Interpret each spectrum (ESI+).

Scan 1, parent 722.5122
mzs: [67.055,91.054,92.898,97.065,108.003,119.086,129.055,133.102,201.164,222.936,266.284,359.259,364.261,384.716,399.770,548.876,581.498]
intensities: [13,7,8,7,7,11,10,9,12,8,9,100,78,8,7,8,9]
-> Ion C41H73NO7P+, likely [M+H]+ of C41H72NO7P; structure open.
Annotated peaks: m/z 67.055 C5H7+ | m/z 91.054 C7H7+ | m/z 97.065 C6H9O+ | m/z 119.086 C9H11+ | m/z 129.055 C6H9O3+ | m/z 133.102 C10H13+ | m/z 201.164 C15H21+ | m/z 266.284 C18H36N+ | m/z 359.259 C23H35O3+ | m/z 364.261 C18H39NO4P+

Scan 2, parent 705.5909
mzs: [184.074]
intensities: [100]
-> The ion is C39H82N2O6P+.
Annotated peaks: m/z 184.074 C5H15NO4P+

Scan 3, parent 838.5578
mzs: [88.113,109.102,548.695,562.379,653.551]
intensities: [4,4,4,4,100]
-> Fragments are those of a phosphatidylserine. Mass fits PS 40:5, C46H80NO10P, as [M+H]+.
Annotated peaks: m/z 109.102 C8H13+

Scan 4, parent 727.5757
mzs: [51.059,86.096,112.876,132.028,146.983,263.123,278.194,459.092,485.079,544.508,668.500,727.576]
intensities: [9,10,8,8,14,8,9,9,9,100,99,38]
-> Ion C39H81N2NaO6P+, likely [M+Na]+ of C39H81N2O6P; structure open.
Annotated peaks: m/z 86.096 C5H12N+ | m/z 146.983 C2H5NaO4P+ | m/z 668.500 C36H72NNaO6P+ | m/z 727.576 C39H81N2NaO6P+ precursor

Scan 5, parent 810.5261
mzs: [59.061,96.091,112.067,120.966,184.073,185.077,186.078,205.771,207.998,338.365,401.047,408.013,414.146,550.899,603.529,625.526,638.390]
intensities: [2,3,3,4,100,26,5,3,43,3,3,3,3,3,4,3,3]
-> The ion is C42H78NNaO10P+. This ion alone may not settle the call.
Annotated peaks: m/z 207.998 C3H8NNaO6P+

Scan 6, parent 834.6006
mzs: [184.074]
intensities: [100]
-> Ion C48H85NO8P+, likely [M+H]+ of C48H84NO8P; structure open.
Annotated peaks: m/z 184.074 C5H15NO4P+

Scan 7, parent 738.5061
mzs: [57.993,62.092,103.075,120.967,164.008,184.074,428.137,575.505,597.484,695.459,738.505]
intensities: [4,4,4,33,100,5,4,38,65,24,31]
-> The ion is C39H74NNaO8P+.
Annotated peaks: m/z 103.075 C5H11O2+ | m/z 164.008 C2H8NNaO4P+ | m/z 575.505 C37H67O4+ | m/z 597.484 C37H66NaO4+ | m/z 738.505 C39H74NNaO8P+ precursor

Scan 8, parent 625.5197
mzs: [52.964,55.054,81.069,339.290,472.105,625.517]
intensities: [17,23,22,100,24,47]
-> The ion is C39H70NaO4+. This ion alone may not settle the call.
Annotated peaks: m/z 55.054 C4H7+ | m/z 81.069 C6H9+ | m/z 339.290 C21H39O3+ | m/z 625.517 C39H70NaO4+ precursor

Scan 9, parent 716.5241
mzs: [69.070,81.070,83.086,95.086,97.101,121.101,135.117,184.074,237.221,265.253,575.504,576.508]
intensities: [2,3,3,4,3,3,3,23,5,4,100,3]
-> The ion is C39H75NO8P+. Class: Glycerophospholipids.
Annotated peaks: m/z 184.074 C5H15NO4P+ | m/z 237.221 C16H29O+ | m/z 265.253 C18H33O+ | m/z 575.504 C37H67O4+

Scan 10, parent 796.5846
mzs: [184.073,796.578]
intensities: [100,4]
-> Ion formula probably C45H83NO8P+.
Annotated peaks: m/z 184.073 C5H15NO4P+ | m/z 796.578 C45H83NO8P+ precursor

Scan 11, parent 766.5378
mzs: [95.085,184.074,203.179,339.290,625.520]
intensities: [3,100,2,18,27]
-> The ion is C43H77NO8P+.
Annotated peaks: m/z 184.074 C5H15NO4P+ | m/z 339.290 C21H39O3+ | m/z 625.520 C41H69O4+

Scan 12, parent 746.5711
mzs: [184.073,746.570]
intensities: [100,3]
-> Lipid PC 33:1 (C41H80NO8P, [M+H]+); chains and positions are not fixed.
Annotated peaks: m/z 184.073 C5H15NO4P+ | m/z 746.570 C41H81NO8P+ precursor

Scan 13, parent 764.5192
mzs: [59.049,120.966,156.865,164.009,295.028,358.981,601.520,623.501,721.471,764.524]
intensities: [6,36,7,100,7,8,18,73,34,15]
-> Ion C41H76NNaO8P+, likely [M+Na]+ of C41H76NO8P; structure open.
Annotated peaks: m/z 59.049 C3H7O+ | m/z 164.009 C2H8NNaO4P+ | m/z 623.501 C39H68NaO4+ | m/z 764.524 C41H76NNaO8P+ precursor

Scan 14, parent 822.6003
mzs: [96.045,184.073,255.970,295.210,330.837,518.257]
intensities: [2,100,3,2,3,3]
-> The ion is C47H85NO8P+. Class: Glycerophospholipids.
Annotated peaks: m/z 184.073 C5H15NO4P+

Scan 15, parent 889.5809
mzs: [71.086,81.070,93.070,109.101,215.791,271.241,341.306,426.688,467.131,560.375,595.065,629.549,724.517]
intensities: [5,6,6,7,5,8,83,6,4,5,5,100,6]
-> Ion C47H86O13P+, likely [M+H]+ of C47H85O13P; structure open.
Annotated peaks: m/z 71.086 C5H11+ | m/z 81.070 C6H9+ | m/z 93.070 C7H9+ | m/z 109.101 C8H13+ | m/z 271.241 C20H31+ | m/z 341.306 C21H41O3+ | m/z 467.131 C18H28O12P+ | m/z 629.549 C41H73O4+

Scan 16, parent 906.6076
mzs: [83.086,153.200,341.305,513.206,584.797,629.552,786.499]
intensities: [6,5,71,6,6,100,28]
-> The ion is C47H89NO13P+.
Annotated peaks: m/z 83.086 C6H11+ | m/z 341.305 C21H41O3+ | m/z 629.552 C41H73O4+

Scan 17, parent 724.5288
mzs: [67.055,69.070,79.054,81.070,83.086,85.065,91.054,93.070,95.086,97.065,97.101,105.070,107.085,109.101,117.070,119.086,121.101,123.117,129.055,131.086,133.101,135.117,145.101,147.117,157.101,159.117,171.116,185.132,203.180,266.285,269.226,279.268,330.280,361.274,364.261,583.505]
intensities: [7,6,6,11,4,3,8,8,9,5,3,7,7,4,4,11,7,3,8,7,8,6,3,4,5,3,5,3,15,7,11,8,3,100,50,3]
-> The ion is C41H75NO7P+.
Annotated peaks: m/z 67.055 C5H7+ | m/z 69.070 C5H9+ | m/z 79.054 C6H7+ | m/z 81.070 C6H9+ | m/z 83.086 C6H11+ | m/z 91.054 C7H7+ | m/z 93.070 C7H9+ | m/z 95.086 C7H11+ | m/z 97.065 C6H9O+ | m/z 105.070 C8H9+ | m/z 107.085 C8H11+ | m/z 109.101 C8H13+ | m/z 117.070 C9H9+ | m/z 119.086 C9H11+ | m/z 121.101 C9H13+ | m/z 129.055 C6H9O3+ | m/z 131.086 C10H11+ | m/z 133.101 C10H13+ | m/z 135.117 C10H15+ | m/z 147.117 C11H15+ | m/z 157.101 C12H13+ | m/z 171.116 C13H15+ | m/z 203.180 C15H23+ | m/z 266.285 C18H36N+ | m/z 269.226 C20H29+ | m/z 279.268 C19H35O+ | m/z 361.274 C23H37O3+ | m/z 364.261 C18H39NO4P+

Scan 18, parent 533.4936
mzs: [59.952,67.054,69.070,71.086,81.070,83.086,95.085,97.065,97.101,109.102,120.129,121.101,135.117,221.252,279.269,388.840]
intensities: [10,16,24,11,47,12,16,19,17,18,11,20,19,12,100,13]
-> The ion is C35H65O3+.
Annotated peaks: m/z 67.054 C5H7+ | m/z 69.070 C5H9+ | m/z 71.086 C5H11+ | m/z 81.070 C6H9+ | m/z 83.086 C6H11+ | m/z 95.085 C7H11+ | m/z 97.065 C6H9O+ | m/z 97.101 C7H13+ | m/z 109.102 C8H13+ | m/z 121.101 C9H13+ | m/z 135.117 C10H15+ | m/z 279.269 C19H35O+

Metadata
Source: Homo sapiens
Acquired on: Thermo Q Exactive Orbitrap
Preparation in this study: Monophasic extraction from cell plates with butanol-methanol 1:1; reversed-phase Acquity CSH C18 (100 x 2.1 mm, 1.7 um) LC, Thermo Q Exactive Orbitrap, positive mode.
Strain: 22Rv1
Extract: butanol-methanol 1:1
Material: prostate cancer cells
Genotype: wild type control
Run details: condition: 22rv1_CTL
Project: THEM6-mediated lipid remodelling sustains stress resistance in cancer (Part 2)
